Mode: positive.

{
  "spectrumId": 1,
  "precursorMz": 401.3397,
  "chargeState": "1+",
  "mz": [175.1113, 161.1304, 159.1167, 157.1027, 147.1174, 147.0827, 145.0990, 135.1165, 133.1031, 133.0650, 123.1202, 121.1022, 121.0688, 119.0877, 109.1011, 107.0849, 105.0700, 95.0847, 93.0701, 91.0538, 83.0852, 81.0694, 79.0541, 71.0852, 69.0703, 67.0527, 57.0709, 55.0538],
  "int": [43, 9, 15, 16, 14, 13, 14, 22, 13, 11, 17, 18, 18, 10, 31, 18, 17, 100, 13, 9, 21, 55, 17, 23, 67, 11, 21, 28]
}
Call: C27H45O2+; most likely C27H44O2 as [M+H]+. No structure assigned. Class: Steroids and steroid derivatives. Retention time: 265 s.
Fragment ions: m/z 55.0538 C4H7+ | m/z 57.0709 C4H9+ | m/z 67.0527 C5H7+ | m/z 69.0703 C5H9+ | m/z 71.0852 C5H11+ | m/z 79.0541 C6H7+ | m/z 81.0694 C6H9+ | m/z 83.0852 C6H11+ | m/z 91.0538 C7H7+ | m/z 93.0701 C7H9+ | m/z 95.0847 C7H11+ | m/z 105.0700 C8H9+ | m/z 107.0849 C8H11+ | m/z 109.1011 C8H13+ | m/z 121.1022 C9H13+ | m/z 133.0650 C9H9O+ | m/z 135.1165 C10H15+ | m/z 147.1174 C11H15+ | m/z 159.1167 C12H15+ | m/z 175.1113 C12H15O+
Possible structures for C27H44O2 [M+H]+ (probability): 7-Oxocholesterol, CC(C)CCCC(C)C1CCC2C3C(=O)C=C4CC(O)CCC4(C)C3CCC12C: 29% | CC(C)CCCC(C)C1CCC2C3CCC45OC4C(=O)CCC5(C)C3CCC12C: 8% | alfacalcidol, C=C1C(=CC=C2CCCC3(C)C2CCC3C(C)CCCC(C)C)CC(O)CC1O: 8% | none of these: 55%

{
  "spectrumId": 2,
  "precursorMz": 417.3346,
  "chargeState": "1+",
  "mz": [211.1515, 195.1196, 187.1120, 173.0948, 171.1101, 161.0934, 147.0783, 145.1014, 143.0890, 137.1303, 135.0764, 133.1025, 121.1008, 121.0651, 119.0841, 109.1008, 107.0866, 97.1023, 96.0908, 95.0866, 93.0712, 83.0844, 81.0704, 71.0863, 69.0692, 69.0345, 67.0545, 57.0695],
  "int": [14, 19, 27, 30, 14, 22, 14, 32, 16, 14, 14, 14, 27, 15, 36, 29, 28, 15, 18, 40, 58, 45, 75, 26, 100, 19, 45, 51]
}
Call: C27H45O3+; most likely C27H44O3 as [M+H]+. No structure assigned. Class: Steroids and steroid derivatives. Retention time: 232 s.
Fragment ions: m/z 57.0695 C4H9+ | m/z 67.0545 C5H7+ | m/z 69.0345 C4H5O+ | m/z 69.0692 C5H9+ | m/z 71.0863 C5H11+ | m/z 81.0704 C6H9+ | m/z 83.0844 C6H11+ | m/z 93.0712 C7H9+ | m/z 95.0866 C7H11+ | m/z 97.1023 C7H13+ | m/z 107.0866 C8H11+ | m/z 109.1008 C8H13+ | m/z 119.0841 C9H11+ | m/z 121.0651 C8H9O+ | m/z 121.1008 C9H13+ | m/z 133.1025 C10H13+ | m/z 145.1014 C11H13+ | m/z 173.0948 C12H13O+ | m/z 187.1120 C13H15O+
Possible structures for C27H44O3 [M+H]+ (probability): CC(C)CCCC(C)C1CCC2C3=CC(=O)C4CC(O)C(O)CC4(C)C3CCC21C: 16% | CC(C)CCCC(C)C1CCC2C3C(=O)C=C4CC(O)CC(O)C4(C)C3CCC12C: 9% | CC(C)CCCC(C)C1CCC2C3C(=O)C=C4CC(O)C(O)CC4(C)C3CCC12C: 5% | C=C1C(=CC=C2CCCC3(C)C2CCC3C(C)CCCC(C)C)CC(O)C(O)C1O: 4% | none of these: 66%

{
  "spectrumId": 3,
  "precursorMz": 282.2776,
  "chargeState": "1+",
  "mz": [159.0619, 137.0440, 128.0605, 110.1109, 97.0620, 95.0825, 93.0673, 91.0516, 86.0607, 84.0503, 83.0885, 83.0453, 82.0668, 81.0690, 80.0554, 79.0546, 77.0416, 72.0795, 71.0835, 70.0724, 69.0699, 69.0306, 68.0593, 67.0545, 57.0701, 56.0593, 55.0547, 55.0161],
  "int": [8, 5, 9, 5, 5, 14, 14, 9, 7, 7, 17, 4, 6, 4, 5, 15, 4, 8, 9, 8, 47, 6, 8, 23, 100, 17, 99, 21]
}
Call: The ion is C18H36NO+. Class: Fatty Acyls. Retention time: 251 s.
Fragment ions: m/z 55.0547 C4H7+ | m/z 57.0701 C4H9+ | m/z 67.0545 C5H7+ | m/z 69.0699 C5H9+ | m/z 72.0795 C4H10N+ | m/z 79.0546 C6H7+ | m/z 81.0690 C6H9+ | m/z 86.0607 C4H8NO+

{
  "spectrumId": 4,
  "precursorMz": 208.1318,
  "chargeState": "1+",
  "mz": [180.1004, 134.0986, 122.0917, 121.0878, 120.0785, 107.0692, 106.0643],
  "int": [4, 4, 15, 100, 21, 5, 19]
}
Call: The ion is C12H18NO2+. Retention time: 45 s.
Fragment ions: m/z 106.0643 C7H8N+ | m/z 180.1004 C10H14NO2+

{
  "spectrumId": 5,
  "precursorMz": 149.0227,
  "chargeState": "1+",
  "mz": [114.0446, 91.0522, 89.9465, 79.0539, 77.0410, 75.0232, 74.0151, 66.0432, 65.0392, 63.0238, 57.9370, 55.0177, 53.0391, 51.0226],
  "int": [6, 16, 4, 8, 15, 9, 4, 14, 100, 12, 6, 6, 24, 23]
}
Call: The ion is C8H5O3+. Retention time: 209 s.
Fragment ions: m/z 51.0226 C4H3+ | m/z 63.0238 C5H3+ | m/z 65.0392 C5H5+

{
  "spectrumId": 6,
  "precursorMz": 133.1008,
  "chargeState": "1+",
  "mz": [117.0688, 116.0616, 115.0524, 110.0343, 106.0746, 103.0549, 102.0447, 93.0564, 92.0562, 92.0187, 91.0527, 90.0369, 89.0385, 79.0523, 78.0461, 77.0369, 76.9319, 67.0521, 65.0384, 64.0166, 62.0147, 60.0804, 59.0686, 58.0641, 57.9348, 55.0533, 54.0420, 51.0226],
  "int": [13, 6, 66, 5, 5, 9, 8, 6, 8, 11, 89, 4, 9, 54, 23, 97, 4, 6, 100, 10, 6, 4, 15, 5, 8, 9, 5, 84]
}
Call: The ion is C10H13+. Retention time: 193 s.
Fragment ions: m/z 51.0226 C4H3+ | m/z 55.0533 C4H7+ | m/z 65.0384 C5H5+ | m/z 89.0385 C7H5+ | m/z 91.0527 C7H7+ | m/z 103.0549 C8H7+ | m/z 117.0688 C9H9+

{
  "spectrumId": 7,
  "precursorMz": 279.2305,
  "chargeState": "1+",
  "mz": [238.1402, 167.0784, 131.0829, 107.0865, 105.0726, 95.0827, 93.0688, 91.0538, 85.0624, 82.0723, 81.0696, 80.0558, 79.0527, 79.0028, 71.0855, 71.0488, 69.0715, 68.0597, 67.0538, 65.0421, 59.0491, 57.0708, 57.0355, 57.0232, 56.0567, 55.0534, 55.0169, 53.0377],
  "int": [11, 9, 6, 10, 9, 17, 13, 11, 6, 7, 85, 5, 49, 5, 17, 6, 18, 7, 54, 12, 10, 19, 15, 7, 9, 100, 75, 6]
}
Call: The ion is C18H31O2+. Retention time: 248 s.
Fragment ions: m/z 53.0377 C4H5+ | m/z 55.0169 C3H3O+ | m/z 55.0534 C4H7+ | m/z 57.0708 C4H9+ | m/z 59.0491 C3H7O+ | m/z 67.0538 C5H7+ | m/z 71.0488 C4H7O+ | m/z 71.0855 C5H11+ | m/z 79.0527 C6H7+ | m/z 81.0696 C6H9+ | m/z 91.0538 C7H7+ | m/z 93.0688 C7H9+ | m/z 107.0865 C8H11+

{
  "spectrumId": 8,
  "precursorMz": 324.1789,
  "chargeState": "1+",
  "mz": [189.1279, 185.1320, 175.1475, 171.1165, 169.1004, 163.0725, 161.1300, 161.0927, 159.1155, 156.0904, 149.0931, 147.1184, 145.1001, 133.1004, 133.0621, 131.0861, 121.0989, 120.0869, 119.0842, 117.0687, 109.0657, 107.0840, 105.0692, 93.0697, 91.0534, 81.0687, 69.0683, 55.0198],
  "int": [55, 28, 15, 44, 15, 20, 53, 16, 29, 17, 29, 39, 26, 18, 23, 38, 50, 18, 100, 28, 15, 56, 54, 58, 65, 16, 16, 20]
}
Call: The ion is C17H26NO5+. Retention time: 80 s.
Fragment ions: m/z 69.0683 C5H9+ | m/z 81.0687 C6H9+ | m/z 91.0534 C7H7+ | m/z 93.0697 C7H9+ | m/z 105.0692 C8H9+ | m/z 107.0840 C8H11+ | m/z 109.0657 C7H9O+ | m/z 117.0687 C9H9+ | m/z 119.0842 C9H11+ | m/z 131.0861 C10H11+ | m/z 133.1004 C10H13+ | m/z 145.1001 C11H13+ | m/z 159.1155 C12H15+ | m/z 169.1004 C13H13+ | m/z 171.1165 C13H15+ | m/z 175.1475 C13H19+ | m/z 185.1320 C14H17+ | m/z 189.1279 C13H17O+

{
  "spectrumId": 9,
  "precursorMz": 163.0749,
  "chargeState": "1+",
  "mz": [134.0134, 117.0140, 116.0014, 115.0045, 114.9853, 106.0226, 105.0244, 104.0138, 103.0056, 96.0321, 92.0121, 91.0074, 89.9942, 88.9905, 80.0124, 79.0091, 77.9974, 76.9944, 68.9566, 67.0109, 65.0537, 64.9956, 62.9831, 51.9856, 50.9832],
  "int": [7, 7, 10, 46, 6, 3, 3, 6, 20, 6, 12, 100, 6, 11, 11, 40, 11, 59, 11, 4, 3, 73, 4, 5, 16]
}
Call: No annotation. Retention time: 165 s.

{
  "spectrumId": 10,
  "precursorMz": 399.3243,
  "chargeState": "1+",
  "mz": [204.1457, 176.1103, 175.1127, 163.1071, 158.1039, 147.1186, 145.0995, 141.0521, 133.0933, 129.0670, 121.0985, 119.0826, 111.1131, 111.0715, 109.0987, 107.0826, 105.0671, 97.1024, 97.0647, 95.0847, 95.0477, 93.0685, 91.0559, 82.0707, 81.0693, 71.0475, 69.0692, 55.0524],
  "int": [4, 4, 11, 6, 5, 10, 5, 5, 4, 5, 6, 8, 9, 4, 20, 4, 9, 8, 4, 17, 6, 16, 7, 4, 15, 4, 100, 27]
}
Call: The ion is C27H43O2+. Retention time: 259 s.
Fragment ions: m/z 69.0692 C5H9+ | m/z 81.0693 C6H9+ | m/z 93.0685 C7H9+ | m/z 95.0477 C6H7O+ | m/z 95.0847 C7H11+ | m/z 97.0647 C6H9O+ | m/z 97.1024 C7H13+ | m/z 145.0995 C11H13+ | m/z 175.1127 C12H15O+
Possible structures for C27H42O2 [M+H]+ (probability): CC(=CCCC(C)C)C1CCC2C3CC(=O)C4CC(=O)CCC4(C)C3CCC12C: 11% | none of these: 89%

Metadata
Organism listed for the study: Marine sponges, algae and tunicates
Study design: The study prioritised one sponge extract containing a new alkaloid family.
Sample metadata: method: UPLC-QTOF MS/MS, Agilent 6545; extract: n-BuOH partition of EtOH extract; material: marine sponge n-BuOH extract
Dataset: Marine Specimens Lab
Repository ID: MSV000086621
